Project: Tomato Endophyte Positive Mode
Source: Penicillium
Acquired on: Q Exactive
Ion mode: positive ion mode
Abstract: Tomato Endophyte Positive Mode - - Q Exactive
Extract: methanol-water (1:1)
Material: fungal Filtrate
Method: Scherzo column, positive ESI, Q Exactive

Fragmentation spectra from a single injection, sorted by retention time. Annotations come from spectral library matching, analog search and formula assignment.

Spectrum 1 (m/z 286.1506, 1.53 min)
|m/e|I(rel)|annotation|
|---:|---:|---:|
|286.1508|10000|C11H20N5O4+ precursor|
|70.0655|4424|C4H8N+|
|116.0706|3013|C5H10NO2+|
|84.0445|2727|C4H6NO+|
|154.0611|1208|C6H8N3O2+|
|227.1028|1193|C10H15N2O4+ (CH5N3 lost)|
|115.0866|1006|C5H11N2O+|
|112.0869|999|C5H10N3+|
|269.1243|821|C11H17N4O4+ (NH3 lost)|
|252.0980|792||
|158.0924|571|C6H12N3O2+|
|175.1190|566|C6H15N4O2+|
|181.0970|483|C9H13N2O2+|
|268.1402|429|C11H18N5O3+ (H2O lost)|
|84.0809|371|C5H10N+|
|226.1194|346|C10H16N3O3+ (CH4N2O lost)|
|129.0658|329|C5H9N2O2+|
|251.1130|325|C11H15N4O3+ (H2O + NH3 lost)|
|86.0966|289|C5H12N+|
|72.0811|288|C4H10N+|
|113.0711|280|C5H9N2O+|
|209.0912|253|C10H13N2O3+ (CH7N3O lost)|
|110.0712|209|C5H8N3+|
|71.0496|190|C4H7O+|
|224.1034|185|C10H14N3O3+ (CH6N2O lost)|
|157.1087|183|C6H13N4O+|
|183.1129|178|C9H15N2O2+|
|88.0757|175||
|241.1298|172||
|129.1023|171||
|130.0975|168||
|206.0926|166||
|208.1084|161||
|183.1493|149||
|86.0600|147||
|144.0657|145||
ID: Ion C11H20N5O4+, likely [M+H]+ of C11H19N5O4; structure open.
Structure candidates for C11H19N5O4 [M+H]+, most likely first: NC(N)=NCCCC(NC(=O)C1CCC(=O)N1)C(=O)O 0.17; other 0.83

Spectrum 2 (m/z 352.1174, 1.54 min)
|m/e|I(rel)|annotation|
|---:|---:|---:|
|134.0270|10000|C4H8NO2S+|
|88.0216|4727|C3H6NS+|
|223.0749|4600|C7H15N2O4S+|
|84.0445|1498|C4H6NO+|
|130.0499|639|C5H8NO3+|
|160.0427|300|C6H10NO2S+|
|334.1064|285|C12H20N3O6S+ (H2O lost)|
|289.0851|190||
|199.0715|186|C8H11N2O4+|
|352.1175|178|C12H22N3O7S+ precursor|
|177.0689|163|C6H13N2O2S+|
|251.0679|133||
|129.0658|132||
|122.0271|110||
|188.0380|110|C7H10NO3S+|
|154.0500|107||
ID: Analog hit: a known compound | CC(=O)NC(CCSCC(N)C(=O)O)C(=O)O | [M+H]+ | delta +87.0320 | +C3H5NO2. That gives C12H21N3O7S ([M+H]+). Treat the relationship as a lead only.

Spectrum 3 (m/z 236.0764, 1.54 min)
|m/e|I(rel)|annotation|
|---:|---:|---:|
|134.0448|10000|C4H8NO4+|
|116.0342|7549|C4H6NO3+|
|176.0554|7090|C6H10NO5+ (C2H4O2 lost)|
|130.0499|5337|C5H8NO3+|
|88.0394|5146|C3H6NO2+|
|190.0711|3394|C7H12NO5+ (CH2O2 lost)|
|103.0389|3259|C4H7O3+|
|236.0760|3188|C8H14NO7+ precursor|
|200.0554|2620|C8H10NO5+ (2 H2O lost)|
|158.0450|2449|C6H8NO4+ (C2H6O3 lost)|
|85.0286|2351|C4H5O2+|
|74.0239|2205|C2H4NO2+|
|140.0343|2123|C6H6NO3+ (C2H8O4 lost)|
|146.0449|1725|C5H8NO4+ (C3H6O3 lost)|
|70.0290|1711|C3H4NO+|
|172.0604|1617|C7H10NO4+ (CH2O2 + H2O lost)|
|84.0446|1573|C4H6NO+|
|154.0502|1313|C7H8NO3+ (CH6O4 lost)|
|112.0393|1294|C5H6NO2+|
|182.0449|1265|C8H8NO4+ (3 H2O lost)|
|100.0393|1154|C4H6NO2+|
|128.0342|1121|C5H6NO3+|
|108.0443|1116|C6H6NO+|
|86.0238|815|C3H4NO2+|
|102.0550|801|C4H8NO2+|
|96.0443|723|C5H6NO+|
|136.0392|672|C7H6NO2+|
|73.0287|659|C3H5O2+|
|118.0863|504|C5H12NO2+|
|110.0600|503|C6H8NO+|
|218.0651|366||
|110.0712|353||
|110.0236|347||
|84.0807|297||
|70.0655|276||
|128.0703|232||
ID: Ion C8H14NO7+, likely [M+H]+ of C8H13NO7; structure open.
Structure candidates for C8H13NO7 [M+H]+, most likely first: O=C(O)CC(O)CNC(CC(=O)O)C(=O)O (in silico) 0.07; 2-[(1-carboxy-3-hydroxypropan-2-yl)amino]butanedioic acid, O=C(O)CC(CO)NC(CC(=O)O)C(=O)O 0.06; other 0.87

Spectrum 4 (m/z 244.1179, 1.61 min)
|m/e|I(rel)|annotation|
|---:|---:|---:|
|244.1175|10000|C11H18NO5+ precursor|
|198.1125|7056|C10H16NO3+ (CH2O2 lost)|
|97.0285|5454|C5H5O2+|
|112.0394|5308|C5H6NO2+|
|70.0655|4695|C4H8N+|
|84.0809|3347|C5H10N+|
|143.0578|3252||
|150.0916|2688|C9H12NO+ (C2H6O4 lost)|
|72.0811|2094|C4H10N+|
|196.0972|1952|C10H14NO3+ (CH4O2 lost)|
|129.1023|1571||
|86.0965|1343|C5H12N+|
|168.1021|1241|C9H14NO2+ (C2H4O3 lost)|
|209.0561|1215||
|154.0866|1012|C8H12NO2+ (C3H6O3 lost)|
|84.0445|1007|C4H6NO+|
|180.1019|909|C10H14NO2+ (CH2O2 + H2O lost)|
|139.0501|849||
|169.0608|787||
|81.0337|660|C5H5O+|
|126.0912|652|C7H12NO+|
|141.0656|629||
|82.0652|561|C5H8N+|
|141.1021|557||
|138.0547|539|C7H8NO2+|
|110.0600|432|C6H8NO+|
|203.0519|423||
|227.0658|422||
|167.0448|375||
|152.1065|347|C9H14NO+ (C2H4O4 lost)|
|130.0861|344|C6H12NO2+|
|169.0970|338||
|110.0963|325|C7H12N+|
|96.0442|216||
|110.0715|208||
|85.0284|197||
ID: Ion formula C11H18NO5+; adduct and structure open.

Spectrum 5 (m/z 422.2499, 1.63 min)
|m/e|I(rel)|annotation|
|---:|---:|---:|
|84.0809|10000|C5H10N+|
|338.2073|6875|C17H28N3O4+ (CH8O4 lost)|
|241.1548|4849|C12H21N2O3+|
|82.0653|3896|C5H8N+|
|195.1492|3193|C11H19N2O+|
|422.2502|2905|C18H36N3O8+ precursor|
|225.1237|1523|C11H17N2O3+|
|404.2396|1451|C18H34N3O7+ (H2O lost)|
|386.2293|1425|C18H32N3O6+ (2 H2O lost)|
|368.2183|1372|C18H30N3O5+ (3 H2O lost)|
|81.0337|1230|C5H5O+|
|243.1701|947|C12H23N2O3+|
|86.0965|744|C5H12N+|
|179.1180|724|C10H15N2O+|
|110.0601|625|C6H8NO+|
|70.0654|574|C4H8N+|
|260.1965|493|C12H26N3O3+|
|321.1816|428|C17H25N2O4+|
|228.1228|415|C11H18NO4+|
|130.0863|387||
|210.1122|353||
|96.0445|343||
|129.1024|324||
|128.0706|321||
|111.0442|285||
|162.0915|266||
|207.1129|245||
|255.1342|242||
|164.1070|216||
|167.1540|191||
|350.2080|178||
|126.0549|164||
|192.1019|160||
|369.2046|160||
|147.1131|156||
|273.1438|155||
ID: Ion C18H36N3O8+, likely [M+H]+ of C18H35N3O8; structure open. Likely class: Carboxylic acids and derivatives.

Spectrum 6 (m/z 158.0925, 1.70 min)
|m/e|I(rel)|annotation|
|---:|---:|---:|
|158.0926|10000|C6H12N3O2+ precursor|
|112.0870|6460|C5H10N3+ (CH2O2 lost)|
|70.0655|2678|C4H8N+ (C2H4N2O2 lost)|
|141.0658|368|C6H9N2O2+ (NH3 lost)|
|115.0866|302|C5H11N2O+ (HNCO lost)|
|113.0710|264|C5H9N2O+ (CH3NO lost)|
|116.0707|181||
|95.0604|178||
|146.9613|172||
|84.0809|172||
|128.9507|168||
|125.0026|166||
|71.0495|153||
|97.0076|122||
|85.0762|122||
|97.0760|103||
|135.9454|88||
|90.9476|78||
|72.9374|76||
|153.9562|72||
|99.0190|70||
ID: Ion C6H12N3O2+, likely [M+H]+ of C6H11N3O2; structure open. Likely class: Carboxylic acids and derivatives.
Structure candidates for C6H11N3O2 [M+H]+, most likely first: 2-amino-5-(cyanoamino)pentanoic acid, N#CNCCCC(N)C(=O)O 0.30; NC1=NCCCC(C(=O)O)N1 0.23; 2-amino-2-(propyliminomethylimino)acetic acid, CCCN=CN=C(N)C(=O)O 0.04; other 0.43

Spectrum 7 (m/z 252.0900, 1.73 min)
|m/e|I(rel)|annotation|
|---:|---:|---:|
|133.0318|10000|C5H9O2S+|
|150.0585|7524|C5H12NO2S+|
|158.0813|6694|C7H12NO3+ (C2H6O2S lost)|
|206.0848|6572|C8H16NO3S+ (CH2O2 lost)|
|252.0897|4866|C9H18NO5S+ precursor|
|104.0529|2603|C4H10NS+|
|84.0809|2126|C5H10N+|
|192.0689|1906|C7H14NO3S+ (C2H4O2 lost)|
|118.0499|1741|C4H8NO3+|
|88.0394|1730|C3H6NO2+|
|87.0264|1584|C4H7S+|
|86.0965|1420|C5H12N+|
|146.0635|1414|C6H12NOS+|
|216.0694|1394|C9H14NO3S+ (2 H2O lost)|
|168.0656|1373|C8H10NO3+ (CH8O2S lost)|
|103.0390|1251|C4H7O3+|
|98.0601|1208|C5H8NO+|
|122.0601|1173|C7H8NO+|
|85.0286|1075|C4H5O2+|
|70.0655|1043|C4H8N+|
|142.0500|1002|C6H8NO3+|
|140.0707|967|C7H10NO2+|
|104.1071|931|C5H14NO+|
|129.1022|850||
|102.0551|798|C4H8NO2+|
|170.0637|739|C8H12NOS+ (CH6O4 lost)|
|96.0444|657|C5H6NO+|
|72.0447|657|C3H6NO+|
|84.0446|603|C4H6NO+|
|128.0707|580|C6H10NO2+|
|234.0789|568|C9H16NO4S+ (H2O lost)|
|72.0810|540|C4H10N+|
|112.0758|427|C6H10NO+|
|110.0714|426||
|130.0861|370||
|86.0603|289||
ID: Ion C9H18NO5S+, likely [M+H]+ of C9H17NO5S; structure open.
Structure candidates for C9H17NO5S [M+H]+, most likely first: CSCCC(NC(=O)CC(O)CO)C(=O)O (in silico) 0.12; CSCCC(NCC(O)CC(=O)O)C(=O)O (in silico) 0.03; other 0.85

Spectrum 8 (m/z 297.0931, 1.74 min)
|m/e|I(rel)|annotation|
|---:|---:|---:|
|106.9984|10000|C3H7S2+|
|180.0149|5771|C5H10NO2S2+|
|148.0428|3323|C5H10NO2S+|
|102.0373|1759|C4H8NS+|
|84.0810|1733||
|297.0930|1732|C10H21N2O4S2+ precursor|
|131.0162|1328|C5H7O2S+|
|70.0654|1254||
|110.0714|1064||
|73.0110|1032||
|86.0966|867||
|150.0584|731|C5H12NO2S+|
|129.1024|696||
|85.0107|446||
|136.0759|411|C8H10NO+|
|279.0907|408||
|116.0706|403|C5H10NO2+|
|120.0810|391||
|84.0447|356||
|115.0627|351||
|72.0812|312||
|113.0054|289|C5H5OS+|
|97.0286|244||
|88.0394|230||
|81.0338|217||
|74.0241|213||
|74.0602|199||
|95.0605|191||
|87.0264|117||
|85.0284|114||
|75.0266|111||
|261.0789|109||
ID: Formula C10H20N2O4S2, ion [M+H]+. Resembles Penicillamine disulfide (CC(C)(SSC(C)(C)C(N)C(=O)O)C(N)C(=O)O) but not peak for peak; possibly an isomer.

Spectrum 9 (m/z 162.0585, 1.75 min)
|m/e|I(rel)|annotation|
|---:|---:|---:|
|116.0529|10000|C5H10NS+ (CH2O2 lost)|
|73.0110|5278|C3H5S+ (C3H7NO2 lost)|
|90.0373|4773|C3H8NS+ (C3H4O2 lost)|
|75.0266|3184|C3H7S+ (C3H5NO2 lost)|
|70.0655|2312|C4H8N+ (C2H4O2S lost)|
|102.0550|1853|C4H8NO2+ (C2H4S lost)|
|162.0583|1818|C6H12NO2S+ precursor|
|84.0446|752|C4H6NO+ (C2H6OS lost)|
|99.0264|646|C5H7S+ (CH5NO2 lost)|
|144.0655|561||
|100.0395|397||
|144.0480|354||
|74.0604|339||
|116.9723|278||
|134.0634|243||
|72.0447|227||
|128.0706|219||
|97.0286|212||
|117.9797|205||
|82.0653|204||
|115.0392|202||
|98.0601|181||
|74.0240|179||
|126.0551|166||
|88.0396|129||
|100.0759|117||
|85.0286|115||
|145.0317|111||
|86.0602|106||
|102.0916|100||
ID: Ion formula C6H12NO2S+; adduct and structure open.
Structure candidates for C6H11NO2S [M+H]+, most likely first: 2-methyl-1,3-thiazinane-4-carboxylic acid, CC1NC(C(=O)O)CCS1 0.07; 2-(ethenylamino)-4-sulfanylbutanoic acid, C=CNC(CCS)C(=O)O 0.06; O=C1SCCC1NCCO (in silico) 0.05; other 0.82

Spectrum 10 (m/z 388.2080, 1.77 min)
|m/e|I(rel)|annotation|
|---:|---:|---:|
|179.1180|10000|C10H15N2O+|
|304.1651|7500|C16H22N3O3+ (CH8O4 lost)|
|209.1286|5586|C11H17N2O2+|
|207.1130|5459|C11H15N2O2+|
|388.2081|3887|C17H30N3O7+ precursor|
|70.0655|3464|C4H8N+|
|125.0710|2581|C6H9N2O+|
|370.1976|2537|C17H28N3O6+ (H2O lost)|
|84.0809|2379|C5H10N+|
|334.1759|2186|C17H24N3O4+ (3 H2O lost)|
|352.1871|1942|C17H26N3O5+ (2 H2O lost)|
|129.1023|1001|C6H13N2O+|
|226.1556|793|C11H20N3O2+|
|86.0965|785|C5H12N+|
|181.1337|692|C10H17N2O+|
|316.1645|608|C17H22N3O3+ (H8O4 lost)|
|110.0602|459|C6H8NO+|
|274.9724|450||
|72.0812|372||
|82.0652|311||
|85.0286|290||
|112.0760|252||
|81.0337|243||
|84.0444|227||
|238.1560|199||
|130.0863|122||
|154.0735|114||
|177.0076|111||
|127.0388|107||
|97.0759|106||
|154.0846|105||
|175.1190|100||
ID: Ion C17H30N3O7+, likely [M+H]+ of C17H29N3O7; structure open.
Structure candidates for C17H29N3O7 [M+H]+, most likely first: O=C(CNCCCCC1NC(=O)C2CCCN2C1=O)C(O)C(O)C(O)CO (in silico) 0.20; other 0.80

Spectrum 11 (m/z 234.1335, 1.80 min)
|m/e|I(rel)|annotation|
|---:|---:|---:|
|188.1282|10000|C9H18NO3+ (CH2O2 lost)|
|86.0965|3623|C5H12N+|
|128.1070|2957|C7H14NO+|
|132.1020|2155|C6H14NO2+|
|234.1335|2052|C10H20NO5+ precursor|
|131.9505|1231||
|149.9611|1207||
|84.9598|1050||
|174.1127|1035|C8H16NO3+ (C2H4O2 lost)|
|98.0964|993|C6H12N+|
|170.1177|805|C9H16NO2+ (CH2O2 + H2O lost)|
|185.9612|798||
|88.0393|677|C3H6NO2+|
|144.1019|671|C7H14NO2+ (C3H6O3 lost)|
|198.1123|599|C10H16NO3+ (2 H2O lost)|
|158.1180|588|C8H16NO2+ (C2H4O3 lost)|
|173.9612|555||
|96.0443|539|C5H6NO+|
|144.9582|503||
|84.0808|460|C5H10N+|
|90.9477|433||
|152.1072|432|C9H14NO+ (CH6O4 lost)|
|103.0387|426|C4H7O3+|
|215.9718|423||
|151.9771|399||
|120.9810|393||
|85.0286|381||
|216.0543|324||
|102.9704|306||
|206.0691|303||
|102.0549|301||
|84.0444|300||
|116.1071|299||
|157.9663|277||
|224.0802|264||
|72.9378|247||
ID: Ion C10H20NO5+, likely [M+H]+ of C10H19NO5; structure open. Likely class: Carboxylic acids and derivatives.
Structure candidates for C10H19NO5 [M+H]+, most likely first: CC(C)CC(NCC(O)CC(=O)O)C(=O)O (in silico) 0.16; other 0.84

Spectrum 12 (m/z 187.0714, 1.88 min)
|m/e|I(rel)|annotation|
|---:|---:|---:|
|141.0659|10000|C6H9N2O2+ (CH2O2 lost)|
|95.0604|4766|C5H7N2+ (C2H4O4 lost)|
|187.0715|4624|C7H11N2O4+ precursor|
|99.0554|1534|C4H7N2O+ (C3H4O3 lost)|
|169.0609|1144|C7H9N2O3+ (H2O lost)|
|127.0501|568|C5H7N2O2+ (C2H4O2 lost)|
|90.9477|273||
|70.0654|264||
|123.9457|200||
|163.9403|193||
|123.0554|184||
|88.0215|182||
|84.0808|179||
|128.9508|176||
|81.0337|172||
|84.0446|165||
|146.9614|159||
|121.0076|151||
|181.9508|151||
|108.9583|128||
|85.0286|124||
|114.0550|114||
|86.0319|109||
|97.0078|101||
ID: Ion C7H11N2O4+, likely [M+H]+ of C7H10N2O4; structure open.
Structure candidates for C7H10N2O4 [M+H]+, most likely first: CC1=NC(C(=O)O)CC(C(=O)O)N1 (in silico) 0.12; O=C(O)C1=NCCCC(C(=O)O)N1 (in silico) 0.05; other 0.83

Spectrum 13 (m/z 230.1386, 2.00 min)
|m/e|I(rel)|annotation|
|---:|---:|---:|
|230.1387|10000|C11H20NO4+ precursor|
|98.0601|4131|C5H8NO+|
|86.0602|3923|C4H8NO+|
|194.0813|3418||
|98.0964|3372|C6H12N+|
|86.0965|2421|C5H12N+|
|97.0285|2128|C5H5O2+|
|70.0655|1910|C4H8N+|
|212.0920|1542||
|182.0814|1220|C9H12NO3+ (C2H8O lost)|
|84.0808|1011|C5H10N+|
|128.1068|861|C7H14NO+|
|212.1278|715|C11H18NO3+ (H2O lost)|
|109.0281|709|C6H5O2+|
|71.0686|621||
|81.0336|604|C5H5O+|
|212.0742|538||
|85.0285|530|C4H5O2+|
|166.0860|523|C9H12NO2+ (C2H8O2 lost)|
|142.0691|518||
|99.0441|461|C5H7O2+|
|110.0599|439|C6H8NO+|
|100.1120|425|C6H14N+|
|127.0390|383|C6H7O3+|
|113.0234|364|C5H5O3+|
|147.0445|316||
|126.0553|314|C6H8NO2+|
|141.0659|216||
|129.1024|213||
|184.1089|199||
|170.1174|198|C9H16NO2+ (C2H4O2 lost)|
|116.0705|195|C5H10NO2+|
|176.0705|194||
|140.0711|181|C7H10NO2+ (C4H10O2 lost)|
|84.0445|167|C4H6NO+|
|140.1069|166|C8H14NO+ (C3H6O3 lost)|
ID: Ion formula C11H20NO4+; adduct and structure open.

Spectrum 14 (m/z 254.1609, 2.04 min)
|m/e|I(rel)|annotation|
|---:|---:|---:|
|254.1611|10000|C11H20N5O2+ precursor|
|195.1128|7104|C10H15N2O2+ (CH5N3 lost)|
|194.1288|5015|C10H16N3O+ (CH4N2O lost)|
|167.1180|2891|C9H15N2O+ (C2H5N3O lost)|
|98.0600|980|C5H8NO+|
|125.0709|939|C6H9N2O+|
|70.0654|913|C4H8N+|
|166.1341|851|C9H16N3+ (C2H4N2O2 lost)|
|237.1346|549|C11H17N4O2+ (NH3 lost)|
|220.1083|437||
|97.0760|356|C5H9N2+|
|208.0967|321||
|84.0808|201||
|120.0809|195||
|212.1396|183||
|123.0440|169||
|165.0547|127||
|122.0966|125||
|112.0869|124||
|119.0492|98||
|135.0677|91||
|185.1033|87||
|160.0761|85||
|88.0756|82||
|236.0917|75||
ID: Ion formula C11H20N5O2+; adduct and structure open. Likely class: Carboxylic acids and derivatives.

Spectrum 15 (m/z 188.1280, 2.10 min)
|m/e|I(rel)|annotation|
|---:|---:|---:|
|188.1282|10000|C9H18NO3+ precursor|
|86.0965|6401|C5H12N+|
|142.1227|4648|C8H16NO+ (CH2O2 lost)|
|128.0706|2404|C6H10NO2+ (C3H8O lost)|
|98.0965|2227|C6H12N+ (C3H6O3 lost)|
|128.1070|2047|C7H14NO+ (C2H4O2 lost)|
|170.1176|1667|C9H16NO2+ (H2O lost)|
|84.0445|1247|C4H6NO+|
|158.1179|1242|C8H16NO2+ (CH2O lost)|
|110.0965|1068|C7H12N+ (C2H6O3 lost)|
|152.1070|1054|C9H14NO+ (2 H2O lost)|
|132.0657|1014|C5H10NO3+ (C4H8 lost)|
|86.0600|1004|C4H8NO+|
|96.0444|976|C5H6NO+ (C4H12O2 lost)|
|84.0809|973|C5H10N+|
|114.0551|957|C5H8NO2+ (C4H10O lost)|
|85.0285|879|C4H5O2+|
|73.0524|761||
|142.0868|727|C7H12NO2+ (C2H6O lost)|
|120.0655|605|C4H10NO3+ (C5H8 lost)|
|70.0655|568|C4H8N+|
|102.0551|561|C4H8NO2+ (C5H10O lost)|
|72.0447|547|C3H6NO+|
|124.1119|511|C8H14N+ (CH2O2 + H2O lost)|
|74.0604|497|C3H8NO+|
|96.0806|483|C6H10N+ (C3H8O3 lost)|
|73.0288|457|C3H5O2+|
|82.0652|450|C5H8N+|
|160.0756|426||
|146.0813|418|C6H12NO3+ (C3H6 lost)|
|81.0335|378|C5H5O+|
|160.1323|356|C8H18NO2+ (CO lost)|
|170.0817|257||
|100.0759|248||
|87.0439|241||
|140.1070|237||
ID: Ion formula C9H18NO3+; adduct and structure open. Possibly formed in the source.

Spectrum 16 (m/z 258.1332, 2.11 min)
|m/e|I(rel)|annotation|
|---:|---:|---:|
|258.1333|10000|C12H20NO5+ precursor|
|212.1282|6343|C11H18NO3+ (CH2O2 lost)|
|97.0284|5039|C5H5O2+|
|112.0393|4614|C5H6NO2+|
|143.0576|2437||
|86.0964|1938|C5H12N+|
|164.1072|1791|C10H14NO+ (C2H6O4 lost)|
|210.1127|1718|C11H16NO3+ (CH4O2 lost)|
|81.0335|982|C5H5O+|
|96.0442|864|C5H6NO+|
|138.0551|798|C7H8NO2+|
|182.1178|682|C10H16NO2+ (C2H4O3 lost)|
|194.1179|647|C11H16NO2+ (CH2O2 + H2O lost)|
|84.0810|641|C5H10N+|
|156.0656|590|C7H10NO3+|
|168.1018|510|C9H14NO2+ (C3H6O3 lost)|
|84.0444|493|C4H6NO+|
|70.0653|463|C4H8N+|
|111.0443|378|C6H7O2+|
|126.0546|334|C6H8NO2+|
|140.1071|333|C8H14NO+|
|110.0602|331|C6H8NO+|
|241.0811|214||
|110.0714|193||
|83.0492|186||
|82.0653|179||
|99.0439|168||
|85.0283|164||
|166.1225|159||
|144.0658|158||
|98.0602|155||
|234.9515|149||
|152.0708|142||
|95.0855|140||
|84.9596|123||
|97.0520|118||
ID: Ion formula C12H20NO5+; adduct and structure open. Likely class: Carboxylic acids and derivatives.

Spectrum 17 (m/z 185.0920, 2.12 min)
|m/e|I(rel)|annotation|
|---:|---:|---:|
|185.0921|10000|C8H13N2O3+ precursor|
|86.0601|5332|C4H8NO+ (C4H5NO2 lost)|
|70.0654|3845|C4H8N+|
|111.0917|2468|C6H11N2+ (C2H2O3 lost)|
|157.0972|2208|C7H13N2O2+ (CO lost)|
|139.0865|2028|C7H11N2O+ (CH2O2 lost)|
|114.0550|1770|C5H8NO2+ (C3H5NO lost)|
|167.0816|743|C8H11N2O2+ (H2O lost)|
|72.0447|464|C3H6NO+|
|94.0652|431|C6H8N+ (C2H5NO3 lost)|
|125.0709|368|C6H9N2O+ (C2H4O2 lost)|
|98.0599|239|C5H8NO+ (C3H5NO2 lost)|
|116.9723|238||
|82.0651|230|C5H8N+|
|113.9637|228||
|117.9797|222||
|131.9741|218||
|140.0704|211||
|174.9851|183||
|84.0809|176||
|137.0710|176||
|105.0699|150||
|168.0647|143||
|96.0442|77||
|128.9507|72||
|72.9374|66||
|84.0444|64||
|149.0708|64||
|111.0442|61||
|86.0962|59||
ID: Ion formula C8H13N2O3+; adduct and structure open. Likely class: Carboxylic acids and derivatives.
Structure candidates for C8H12N2O3 [M+H]+, most likely first: S,R,R-cyclo(Ala, OHPro), CC1N=C(O)C2CC(O)CN2C1=O 0.19; O=C1NC(CO)C(=O)N2CCCC12 0.04; other 0.77

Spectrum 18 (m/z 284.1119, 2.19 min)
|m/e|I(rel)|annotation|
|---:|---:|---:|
|238.1073|10000|C12H16NO4+ (CH2O2 lost)|
|123.0440|6318|C7H7O2+|
|165.0547|5923|C9H9O3+|
|136.0757|4702|C8H10NO+|
|182.0813|3806|C9H12NO3+|
|119.0492|3484|C8H7O+|
|284.1120|3357|C13H18NO6+ precursor|
|152.0567|3113||
|147.0440|2942|C9H7O2+|
|148.0758|2632|C9H10NO+|
|135.0678|2241|C8H9NO+•|
|178.0866|1818|C10H12NO2+|
|107.0492|1761|C7H7O+|
|160.0760|1731|C10H10NO+|
|224.0921|1531|C11H14NO4+ (C2H4O2 lost)|
|95.0491|1163|C6H7O+|
|220.0966|1068|C12H14NO3+ (CH2O2 + H2O lost)|
|121.0650|1068|C8H9O+|
|248.0915|880|C13H14NO4+ (2 H2O lost)|
|120.0657|774|C4H10NO3+|
|160.0281|641||
|84.0809|630|C5H10N+|
|146.0603|610|C9H8NO+|
|70.0655|514|C4H8N+|
|103.0391|493|C4H7O3+|
|267.0584|477||
|91.0544|467|C7H7+|
|202.0866|425|C12H12NO2+ (CH6O4 lost)|
|84.0447|400||
|194.0813|255||
|184.0758|248||
|96.0444|240||
|142.0177|211||
|85.0285|198||
|150.0908|174||
|131.0487|169||
ID: Ion C13H18NO6+, likely [M+H]+ of C13H17NO6; structure open. Likely class: Carboxylic acids and derivatives.
Structure candidates for C13H17NO6 [M+H]+, most likely first: O=C(O)CC(O)CNC(Cc1ccc(O)cc1)C(=O)O (in silico) 0.15; O=C(CNC(Cc1ccc(O)cc1)C(=O)O)C(O)CO (in silico) 0.03; other 0.82
